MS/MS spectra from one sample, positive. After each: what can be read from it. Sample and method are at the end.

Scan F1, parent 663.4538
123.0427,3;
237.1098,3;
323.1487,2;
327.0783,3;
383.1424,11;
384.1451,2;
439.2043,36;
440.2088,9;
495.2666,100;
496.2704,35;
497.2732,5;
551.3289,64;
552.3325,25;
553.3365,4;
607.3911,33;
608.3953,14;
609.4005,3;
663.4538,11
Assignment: Neutral formula C42H63O4P ([M+H]+); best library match Tris(2,4-di-tert-butylphenyl)phosphate, SMILES CC(C)(C)c1ccc(OP(=O)(Oc2ccc(C(C)(C)C)cc2C(C)(C)C)Oc2ccc(C(C)(C)C)cc2C(C)(C)C)c(C(C)(C)C)c1. Regioisomers cannot be ruled out by MS2. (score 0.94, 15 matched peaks). RT = 691 s.
Peak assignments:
- 327.0783 C18H16O4P+
- 383.1424 C22H24O4P+
- 439.2043 C26H32O4P+
- 495.2666 C30H40O4P+
- 551.3289 C34H48O4P+
- 607.3911 C38H56O4P+ loss of C4H8
- 663.4538 C42H64O4P+ (precursor)

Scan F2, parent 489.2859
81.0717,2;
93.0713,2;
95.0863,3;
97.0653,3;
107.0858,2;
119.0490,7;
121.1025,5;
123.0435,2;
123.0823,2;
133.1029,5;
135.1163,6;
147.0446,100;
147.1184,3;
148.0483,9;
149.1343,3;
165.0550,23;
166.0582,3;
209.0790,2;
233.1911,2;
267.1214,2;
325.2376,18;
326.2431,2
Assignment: Composition C28H41O7+; not identified further. Confidence 0.99. RT = 382 s.
Peak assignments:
- 119.0490 C8H7O+
- 135.1163 C10H15+
- 147.0446 C9H7O2+
- 165.0550 C9H9O3+
- 325.2376 C19H33O4+

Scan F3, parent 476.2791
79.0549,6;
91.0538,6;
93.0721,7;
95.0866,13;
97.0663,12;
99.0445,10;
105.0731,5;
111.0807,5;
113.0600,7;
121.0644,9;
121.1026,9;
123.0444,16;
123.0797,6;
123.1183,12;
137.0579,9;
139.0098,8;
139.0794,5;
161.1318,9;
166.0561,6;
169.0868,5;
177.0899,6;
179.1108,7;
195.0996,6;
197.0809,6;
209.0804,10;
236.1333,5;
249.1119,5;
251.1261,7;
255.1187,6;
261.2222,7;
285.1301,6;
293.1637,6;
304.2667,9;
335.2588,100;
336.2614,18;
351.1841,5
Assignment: [M+H]+ of LPE 18:3, C23H42NO7P (rule-based lipid annotation). RT = 383 s.
Peak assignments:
- 79.0549 C6H7+
- 91.0538 C7H7+
- 95.0866 C7H11+
- 99.0445 C5H7O2+
- 111.0807 C7H11O+
- 113.0600 C6H9O2+
- 121.0644 C8H9O+
- 123.0444 C7H7O2+
- 169.0868 C9H13O3+
- 197.0809 C10H13O4+
- 209.0804 C11H13O4+
- 249.1119 C14H17O4+
- 261.2222 C18H29O+
- 335.2588 C21H35O3+

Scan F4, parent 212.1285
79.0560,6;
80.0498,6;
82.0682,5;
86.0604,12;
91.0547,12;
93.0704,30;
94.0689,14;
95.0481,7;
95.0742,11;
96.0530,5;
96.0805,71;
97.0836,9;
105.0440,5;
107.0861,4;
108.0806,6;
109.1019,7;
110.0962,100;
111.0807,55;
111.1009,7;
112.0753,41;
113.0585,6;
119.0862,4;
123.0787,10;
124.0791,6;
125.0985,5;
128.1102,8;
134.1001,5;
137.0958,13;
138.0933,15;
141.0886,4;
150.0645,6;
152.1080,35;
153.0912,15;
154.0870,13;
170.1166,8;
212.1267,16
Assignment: Composition C11H18NO3+; not identified further. Confidence 0.99. RT = 787 s.
Peak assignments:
- 80.0498 C5H6N+
- 86.0604 C4H8NO+
- 91.0547 C7H7+
- 93.0704 C7H9+
- 96.0805 C6H10N+
- 107.0861 C8H11+
- 108.0806 C7H10N+
- 109.1019 C8H13+
- 110.0962 C7H12N+
- 111.0807 C7H11O+
- 112.0753 C6H10NO+
- 119.0862 C9H11+ loss of C2H7NO3
- 137.0958 C9H13O+ loss of C2H5NO2
- 152.1080 C9H14NO+ loss of C2H4O2
- 153.0912 C9H13O2+ loss of C2H5NO
- 154.0870 C8H12NO2+ loss of C3H6O
- 212.1267 C11H18NO3+ (precursor)

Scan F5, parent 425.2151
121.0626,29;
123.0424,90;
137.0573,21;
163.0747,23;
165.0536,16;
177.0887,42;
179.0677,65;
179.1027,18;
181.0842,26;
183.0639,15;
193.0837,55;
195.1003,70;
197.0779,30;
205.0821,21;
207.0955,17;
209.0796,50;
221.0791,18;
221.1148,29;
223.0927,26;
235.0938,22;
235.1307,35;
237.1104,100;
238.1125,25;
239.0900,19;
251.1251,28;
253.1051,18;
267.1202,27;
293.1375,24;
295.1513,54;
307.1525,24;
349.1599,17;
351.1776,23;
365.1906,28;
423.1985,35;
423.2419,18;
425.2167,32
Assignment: Ion C20H34NaO8+, likely [M+Na]+ of C20H34O8; structure open. Confidence 0.91. RT = 778 s.
Peak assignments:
- 121.0626 C6H10NaO+
- 123.0424 C5H8NaO2+
- 137.0573 C6H10NaO2+
- 177.0887 C9H14NaO2+
- 179.0677 C8H12NaO3+
- 181.0842 C8H14NaO3+
- 183.0639 C7H12NaO4+
- 193.0837 C9H14NaO3+
- 195.1003 C9H16NaO3+
- 197.0779 C8H14NaO4+
- 209.0796 C9H14NaO4+
- 221.0791 C10H14NaO4+
- 221.1148 C11H18NaO3+
- 235.0938 C11H16NaO4+
- 235.1307 C12H20NaO3+
- 237.1104 C11H18NaO4+
- 239.0900 C10H16NaO5+
- 251.1251 C12H20NaO4+
- 253.1051 C11H18NaO5+
- 267.1202 C12H20NaO5+
- 293.1375 C14H22NaO5+
- 295.1513 C14H24NaO5+
- 307.1525 C15H24NaO5+
- 351.1776 C17H28NaO6+ loss of C3H6O2
- 425.2167 C20H34NaO8+ (precursor)

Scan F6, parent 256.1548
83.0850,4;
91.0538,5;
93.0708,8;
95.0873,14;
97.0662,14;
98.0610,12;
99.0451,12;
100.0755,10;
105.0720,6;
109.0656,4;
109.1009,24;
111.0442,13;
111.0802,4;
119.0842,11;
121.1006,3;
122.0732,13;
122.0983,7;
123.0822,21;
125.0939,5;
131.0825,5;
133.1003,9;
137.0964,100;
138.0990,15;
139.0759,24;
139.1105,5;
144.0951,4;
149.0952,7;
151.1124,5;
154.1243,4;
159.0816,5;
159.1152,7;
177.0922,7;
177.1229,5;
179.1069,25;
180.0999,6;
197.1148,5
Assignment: Composition C13H22NO4+; not identified further. Confidence 0.97. RT = 673 s.
Peak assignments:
- 91.0538 C7H7+
- 93.0708 C7H9+
- 98.0610 C5H8NO+
- 99.0451 C5H7O2+
- 100.0755 C5H10NO+
- 109.1009 C8H13+
- 111.0442 C6H7O2+
- 111.0802 C7H11O+
- 122.0732 C8H10O+•
- 137.0964 C9H13O+
- 139.0759 C8H11O2+
- 151.1124 C10H15O+
- 159.0816 C11H11O+ loss of C2H11NO3
- 177.0922 C11H13O2+ loss of C2H9NO2
- 179.1069 C11H15O2+ loss of C2H7NO2

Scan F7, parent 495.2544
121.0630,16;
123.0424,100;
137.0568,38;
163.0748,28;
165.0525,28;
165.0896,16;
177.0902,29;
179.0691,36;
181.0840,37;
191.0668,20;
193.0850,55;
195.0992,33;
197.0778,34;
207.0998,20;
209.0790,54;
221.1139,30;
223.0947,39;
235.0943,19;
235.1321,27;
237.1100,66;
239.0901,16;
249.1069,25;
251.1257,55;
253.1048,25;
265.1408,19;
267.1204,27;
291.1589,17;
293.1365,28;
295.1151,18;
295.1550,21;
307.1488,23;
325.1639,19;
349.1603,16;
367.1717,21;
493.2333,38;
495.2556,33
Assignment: No confident match or formula. RT = 749 s

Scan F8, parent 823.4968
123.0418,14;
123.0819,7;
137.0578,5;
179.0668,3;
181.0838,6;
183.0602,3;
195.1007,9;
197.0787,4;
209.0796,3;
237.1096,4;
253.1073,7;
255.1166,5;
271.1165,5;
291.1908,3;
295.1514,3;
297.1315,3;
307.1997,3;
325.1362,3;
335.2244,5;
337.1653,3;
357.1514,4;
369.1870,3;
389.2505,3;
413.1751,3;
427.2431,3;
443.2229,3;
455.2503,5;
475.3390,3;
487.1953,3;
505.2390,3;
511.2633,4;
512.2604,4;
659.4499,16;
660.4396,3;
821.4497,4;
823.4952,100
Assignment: No annotation. RT = 479 s

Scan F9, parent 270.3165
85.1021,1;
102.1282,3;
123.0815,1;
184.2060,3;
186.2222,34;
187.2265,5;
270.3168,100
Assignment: Composition C18H40N+; not identified further. Confidence 1.00. RT = 403 s.
Peak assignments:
- 102.1282 C6H16N+
- 184.2060 C12H26N+ loss of C6H14
- 186.2222 C12H28N+ loss of C6H12
- 270.3168 C18H40N+ (precursor)

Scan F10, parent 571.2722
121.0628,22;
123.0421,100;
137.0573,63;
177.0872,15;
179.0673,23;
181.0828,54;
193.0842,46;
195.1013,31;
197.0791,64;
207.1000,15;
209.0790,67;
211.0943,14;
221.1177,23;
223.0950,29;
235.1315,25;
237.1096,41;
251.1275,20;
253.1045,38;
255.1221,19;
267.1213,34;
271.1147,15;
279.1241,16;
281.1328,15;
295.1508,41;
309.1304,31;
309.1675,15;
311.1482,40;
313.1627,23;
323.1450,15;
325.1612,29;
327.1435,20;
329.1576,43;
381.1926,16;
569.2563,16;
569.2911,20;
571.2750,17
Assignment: Unassigned. RT = 772 s

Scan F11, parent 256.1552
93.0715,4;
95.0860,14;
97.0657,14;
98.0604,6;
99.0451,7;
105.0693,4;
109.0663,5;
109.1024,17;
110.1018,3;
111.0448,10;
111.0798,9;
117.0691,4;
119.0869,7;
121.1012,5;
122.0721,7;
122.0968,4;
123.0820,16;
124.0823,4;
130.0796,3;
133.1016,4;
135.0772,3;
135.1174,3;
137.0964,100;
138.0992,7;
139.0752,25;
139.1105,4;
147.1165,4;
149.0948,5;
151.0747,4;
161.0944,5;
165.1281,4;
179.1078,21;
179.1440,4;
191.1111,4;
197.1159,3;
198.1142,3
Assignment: Composition C13H22NO4+; not identified further. Confidence 0.97. RT = 684 s.
Peak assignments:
- 95.0860 C7H11+
- 97.0657 C6H9O+
- 98.0604 C5H8NO+
- 99.0451 C5H7O2+
- 105.0693 C8H9+
- 109.1024 C8H13+
- 111.0448 C6H7O2+
- 111.0798 C7H11O+
- 121.1012 C9H13+
- 122.0968 C8H12N+
- 133.1016 C10H13+
- 137.0964 C9H13O+
- 139.0752 C8H11O2+
- 179.1078 C11H15O2+ loss of C2H7NO2

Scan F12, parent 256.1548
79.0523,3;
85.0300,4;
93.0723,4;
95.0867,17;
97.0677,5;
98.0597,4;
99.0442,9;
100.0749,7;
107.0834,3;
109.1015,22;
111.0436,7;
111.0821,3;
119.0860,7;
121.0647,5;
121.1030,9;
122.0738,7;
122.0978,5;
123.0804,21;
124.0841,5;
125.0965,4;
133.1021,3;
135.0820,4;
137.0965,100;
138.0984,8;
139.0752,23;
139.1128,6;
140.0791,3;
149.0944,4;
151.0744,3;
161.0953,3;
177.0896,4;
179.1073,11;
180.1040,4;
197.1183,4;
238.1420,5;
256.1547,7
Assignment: Composition C13H22NO4+; not identified further. Confidence 0.97. RT = 685 s.
Peak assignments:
- 95.0867 C7H11+
- 98.0597 C5H8NO+
- 99.0442 C5H7O2+
- 109.1015 C8H13+
- 111.0436 C6H7O2+
- 119.0860 C9H11+
- 121.0647 C8H9O+
- 123.0804 C8H11O+
- 137.0965 C9H13O+
- 139.0752 C8H11O2+
- 139.1128 C9H15O+
- 179.1073 C11H15O2+ loss of C2H7NO2
- 256.1547 C13H22NO4+ (precursor)

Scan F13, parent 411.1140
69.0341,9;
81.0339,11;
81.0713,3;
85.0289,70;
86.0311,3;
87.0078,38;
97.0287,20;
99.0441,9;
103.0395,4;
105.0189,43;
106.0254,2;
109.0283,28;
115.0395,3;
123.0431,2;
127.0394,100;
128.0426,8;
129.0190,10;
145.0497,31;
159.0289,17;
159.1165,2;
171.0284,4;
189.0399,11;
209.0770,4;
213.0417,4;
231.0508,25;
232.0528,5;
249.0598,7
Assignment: Best ion formula, uncertain: C15H23O13+. Confidence 0.80. RT = 308 s.
Peak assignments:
- 69.0341 C4H5O+
- 81.0339 C5H5O+
- 85.0289 C4H5O2+
- 87.0078 C3H3O3+
- 97.0287 C5H5O2+
- 99.0441 C5H7O2+
- 105.0189 C3H5O4+
- 109.0283 C6H5O2+
- 127.0394 C6H7O3+
- 129.0190 C5H5O4+
- 145.0497 C6H9O4+
- 159.0289 C6H7O5+
- 171.0284 C7H7O5+
- 189.0399 C7H9O6+
- 231.0508 C9H11O7+
Candidates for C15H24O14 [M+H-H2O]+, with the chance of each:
- O=C(O)CC(=O)OCC1OC(OC2C(CO)OC(O)C(O)C2O)C(O)C(O)C1O (in silico) 11%
- O=C(O)CC(=O)OCC1OC(OCC2OC(O)C(O)C(O)C2O)C(O)C(O)C1O (in silico) 6%
- other 83%

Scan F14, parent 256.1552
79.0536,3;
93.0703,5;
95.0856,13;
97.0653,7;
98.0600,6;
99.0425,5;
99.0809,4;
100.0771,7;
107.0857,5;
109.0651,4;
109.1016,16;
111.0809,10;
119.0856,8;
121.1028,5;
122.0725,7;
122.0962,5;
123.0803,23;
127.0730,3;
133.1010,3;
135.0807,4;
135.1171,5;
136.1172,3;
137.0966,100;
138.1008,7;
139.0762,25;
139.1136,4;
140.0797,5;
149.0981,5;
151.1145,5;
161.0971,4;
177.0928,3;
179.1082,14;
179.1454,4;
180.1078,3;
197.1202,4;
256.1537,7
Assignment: Composition C13H22NO4+; not identified further. Confidence 0.97. RT = 659 s.
Peak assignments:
- 93.0703 C7H9+
- 95.0856 C7H11+
- 97.0653 C6H9O+
- 98.0600 C5H8NO+
- 99.0809 C6H11O+
- 107.0857 C8H11+
- 109.1016 C8H13+
- 111.0809 C7H11O+
- 119.0856 C9H11+
- 122.0962 C8H12N+
- 123.0803 C8H11O+
- 135.1171 C10H15+
- 137.0966 C9H13O+
- 139.0762 C8H11O2+
- 256.1537 C13H22NO4+ (precursor)

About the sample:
Source given for the study: Homo sapiens
MS platform: maXis
Method: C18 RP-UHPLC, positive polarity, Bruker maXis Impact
Material: green.pepper
Extract: ethanol
Study: CIAO C18-LC-MS/MS Positive Polarity
